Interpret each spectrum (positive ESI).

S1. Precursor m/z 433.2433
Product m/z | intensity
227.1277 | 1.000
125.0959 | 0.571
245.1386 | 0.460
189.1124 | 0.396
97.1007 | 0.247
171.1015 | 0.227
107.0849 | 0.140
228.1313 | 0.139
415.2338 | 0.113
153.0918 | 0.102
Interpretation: Tentative composition C21H37O9+. Retention 4.3 min.
Assigned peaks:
97.1007: C7H13+
107.0849: C8H11+
125.0959: C8H13O+
153.0918: C9H13O2+
171.1015: C9H15O3+
189.1124: C9H17O4+
227.1277: C12H19O4+
245.1386: C12H21O5+
415.2338: C21H35O8+

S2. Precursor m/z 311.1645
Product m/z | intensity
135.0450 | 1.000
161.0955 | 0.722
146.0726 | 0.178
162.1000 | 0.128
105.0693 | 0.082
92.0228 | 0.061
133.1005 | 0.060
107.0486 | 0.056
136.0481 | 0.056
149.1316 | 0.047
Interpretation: Level 3: C20H22O3 | [M+H]+ | Avobenzone or isomer | COc1ccc(C(=O)CC(=O)c2ccc(C(C)(C)C)cc2)cc1. Retention 6.0 min.
Assigned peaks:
105.0693: C8H9+
107.0486: C7H7O+
133.1005: C10H13+
135.0450: C8H7O2+
146.0726: C10H10O+•
161.0955: C11H13O+

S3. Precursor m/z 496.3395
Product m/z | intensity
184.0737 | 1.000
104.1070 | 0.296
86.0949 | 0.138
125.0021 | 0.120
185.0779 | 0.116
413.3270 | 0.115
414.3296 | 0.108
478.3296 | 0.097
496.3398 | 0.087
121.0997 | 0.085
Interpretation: Level 3: LPC 16:0 | C24H50NO7P | [M+H]+. Retention 6.4 min.
Assigned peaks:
104.1070: C5H14NO+
184.0737: C5H15NO4P+
478.3296: C24H49NO6P+
496.3398: C24H51NO7P+ precursor

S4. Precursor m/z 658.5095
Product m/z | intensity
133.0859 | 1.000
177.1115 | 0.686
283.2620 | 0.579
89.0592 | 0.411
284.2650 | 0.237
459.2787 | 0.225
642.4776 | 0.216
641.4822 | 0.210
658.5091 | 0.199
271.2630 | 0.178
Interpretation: Composition C33H72NO11+; not identified further. Class: Organooxygen compounds. Retention 6.7 min.
Assigned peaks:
89.0592: C4H9O2+
133.0859: C6H13O3+
177.1115: C8H17O4+
271.2630: C17H35O2+
283.2620: C18H35O2+
459.2787: C20H43O11+
641.4822: C33H69O11+
642.4776: C32H68NO11+
658.5091: C33H72NO11+ precursor

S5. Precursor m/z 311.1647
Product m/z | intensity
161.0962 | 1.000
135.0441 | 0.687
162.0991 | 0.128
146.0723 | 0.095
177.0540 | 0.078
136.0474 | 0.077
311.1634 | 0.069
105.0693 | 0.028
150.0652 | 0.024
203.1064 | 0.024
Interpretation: Level 2: Avobenzone | C20H22O3 | [M+H]+ | COc1ccc(C(=O)CC(=O)c2ccc(C(C)(C)C)cc2)cc1. Retention 7.1 min.
Assigned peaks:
105.0693: C8H9+
135.0441: C8H7O2+ methylenedioxybenzyl or methoxybenzoyl
161.0962: C11H13O+ from *C(=O)c1ccc(C(C)(C)C)cc1
177.0540: C10H9O3+ from *C(=O)CC(=O)c1ccc(OC)cc1
203.1064: C13H15O2+ from *C(=O)CC(=O)c1ccc(C(C)(C)C)cc1
311.1634: C20H23O3+ precursor

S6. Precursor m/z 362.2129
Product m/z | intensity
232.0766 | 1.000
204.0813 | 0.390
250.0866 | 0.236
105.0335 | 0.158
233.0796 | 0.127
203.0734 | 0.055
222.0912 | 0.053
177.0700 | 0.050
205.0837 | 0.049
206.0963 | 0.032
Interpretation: C24H27NO2, seen as [M+H]+. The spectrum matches Octocrylene, CCCCC(CC)COC(=O)C(C#N)=C(c1ccccc1)c1ccccc1 (MSI level 2). Retention 7.2 min.
Assigned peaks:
105.0335: C7H5O+
177.0700: C14H9+
204.0813: C15H10N+ from *C(C#N)=C(c1ccccc1)c1ccccc1
206.0963: C15H12N+ from *C(C#N)=C(c1ccccc1)c1ccccc1
232.0766: C16H10NO+ from *C(=O)C(C#N)=C(c1ccccc1)c1ccccc1
250.0866: C16H12NO2+ from *OC(=O)C(C#N)=C(c1ccccc1)c1ccccc1

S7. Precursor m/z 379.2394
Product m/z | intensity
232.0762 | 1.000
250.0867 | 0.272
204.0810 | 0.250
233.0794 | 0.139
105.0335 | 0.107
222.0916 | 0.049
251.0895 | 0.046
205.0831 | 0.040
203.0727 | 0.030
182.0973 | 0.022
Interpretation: C24H27NO2, [M+NH4]+: Octocrylene or an isomer (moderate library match). CCCCC(CC)COC(=O)C(C#N)=C(c1ccccc1)c1ccccc1. Retention 7.2 min.
Assigned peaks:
105.0335: C7H5O+
182.0973: C13H12N+
204.0810: C15H10N+
222.0916: C15H12NO+
250.0867: C16H12NO2+

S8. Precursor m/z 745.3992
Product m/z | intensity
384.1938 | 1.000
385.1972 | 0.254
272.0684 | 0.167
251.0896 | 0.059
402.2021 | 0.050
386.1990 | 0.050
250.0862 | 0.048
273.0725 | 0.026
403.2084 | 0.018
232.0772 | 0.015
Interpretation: Composition C48H54N2NaO4+; not identified further. Retention 7.2 min.
Assigned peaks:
250.0862: C16H12NO2+
272.0684: C16H11NNaO2+
402.2021: C24H29NNaO3+

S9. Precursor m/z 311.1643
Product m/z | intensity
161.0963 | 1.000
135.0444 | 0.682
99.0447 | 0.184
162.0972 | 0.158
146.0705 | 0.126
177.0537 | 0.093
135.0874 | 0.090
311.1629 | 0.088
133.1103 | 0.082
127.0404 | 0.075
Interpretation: Avobenzone, COc1ccc(C(=O)CC(=O)c2ccc(C(C)(C)C)cc2)cc1; C20H22O3, [M+H]+. No standard was run. Retention 7.4 min.
Possible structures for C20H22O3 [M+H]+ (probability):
Avobenzone, COc1ccc(C(=O)CC(=O)c2ccc(C(C)(C)C)cc2)cc1 0.92
other 0.08
Assigned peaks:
99.0447: C5H7O2+
135.0444: C8H7O2+ methylenedioxybenzyl or methoxybenzoyl
161.0963: C11H13O+ from *C(=O)c1ccc(C(C)(C)C)cc1
177.0537: C10H9O3+ from *C(=O)CC(=O)c1ccc(OC)cc1
311.1629: C20H23O3+ precursor

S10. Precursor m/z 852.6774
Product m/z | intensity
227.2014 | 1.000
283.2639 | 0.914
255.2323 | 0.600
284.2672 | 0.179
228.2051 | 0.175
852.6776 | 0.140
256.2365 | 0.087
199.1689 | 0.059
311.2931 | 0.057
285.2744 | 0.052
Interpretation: Likely formula C46H90O12 ([M+NH4]+, ion C46H94NO12+). Retention 9.6 min.
Possible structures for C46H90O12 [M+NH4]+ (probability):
CCCCCCCCCCCCCCCC(=O)OCCOCCOCCOCCOCCOCCOCCOCCOCCOC(=O)CCCCCCCCCCC 0.48
CCCCCCCCCCCCCC(=O)OCCOCCOCCOCCOCCOCCOCCOCCOCCOC(=O)CCCCCCCCCCCCC (in silico) 0.06
other 0.46
Assigned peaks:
199.1689: C12H23O2+
227.2014: C14H27O2+
255.2323: C16H31O2+
283.2639: C18H35O2+
311.2931: C20H39O2+
852.6776: C46H94NO12+ precursor

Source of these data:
Source: Homo sapiens
MS platform: maXis
Preparation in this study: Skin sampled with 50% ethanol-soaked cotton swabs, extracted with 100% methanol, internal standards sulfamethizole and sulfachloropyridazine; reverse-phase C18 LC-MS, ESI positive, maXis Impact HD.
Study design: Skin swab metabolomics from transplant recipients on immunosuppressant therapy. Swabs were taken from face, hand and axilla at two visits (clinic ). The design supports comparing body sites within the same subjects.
Sample: time: lab visit; side: Right; treatment: immunosuppressant therapy after organ transplant; clinical group: transplant recipients, chronic illness; material: hand skin swab; extract: methanol 100%; method: reverse phase C18, ESI positive, maXis Impact HD
Dataset: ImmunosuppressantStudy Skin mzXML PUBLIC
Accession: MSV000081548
